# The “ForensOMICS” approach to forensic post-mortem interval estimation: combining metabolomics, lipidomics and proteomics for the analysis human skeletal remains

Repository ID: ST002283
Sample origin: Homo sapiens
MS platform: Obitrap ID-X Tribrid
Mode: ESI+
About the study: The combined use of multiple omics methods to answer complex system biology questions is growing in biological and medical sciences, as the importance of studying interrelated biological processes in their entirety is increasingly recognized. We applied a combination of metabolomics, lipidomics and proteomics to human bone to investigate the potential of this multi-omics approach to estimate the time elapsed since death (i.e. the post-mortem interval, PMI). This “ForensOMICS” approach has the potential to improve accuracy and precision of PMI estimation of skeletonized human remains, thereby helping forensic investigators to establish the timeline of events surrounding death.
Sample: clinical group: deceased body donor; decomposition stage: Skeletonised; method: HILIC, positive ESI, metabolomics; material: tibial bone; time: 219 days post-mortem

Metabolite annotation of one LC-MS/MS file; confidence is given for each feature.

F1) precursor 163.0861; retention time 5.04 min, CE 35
67.8841,22
91.0538,47 <C7H7+>
118.0646,66 <C8H8N+>
146.0594,100 <C9H8NO+>
163.0861,100 <C9H11N2O+ precursor>
Best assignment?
Ion formula C9H11N2O+; adduct and structure open. (p = 0.99)

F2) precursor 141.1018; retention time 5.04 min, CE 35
70.0647,13 <C4H8N+>
70.0669,5
70.9633,4
85.0756,10 <C4H9N2+>
95.0601,7 <C5H7N2+>
116.9715,7
123.0911,14 <C7H11N2+>
124.0751,6 <C7H10NO+>
141.1016,100 <C7H13N2O+ precursor>
Annotation?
Ion C7H13N2O+, likely [M+H]+ of C7H12N2O; structure open. (p = 0.86)

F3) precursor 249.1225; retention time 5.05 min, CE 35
55.0539,15 <C4H7+>
59.0488,8 <C3H7O+>
60.0561,5
92.0009,5 <C4N2O+•>
95.9744,5
100.0751,15 <C5H10NO+>
104.1315,5
132.0437,10 <C8H6NO+>
149.0703,20 <C8H9N2O+>
197.9589,5
231.1118,8 <C13H15N2O2+>
249.1224,100 <C13H17N2O3+ precursor>
Annotation?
Ion C13H17N2O3+, likely [M+H]+ of C13H16N2O3; structure open. (p = 0.84)
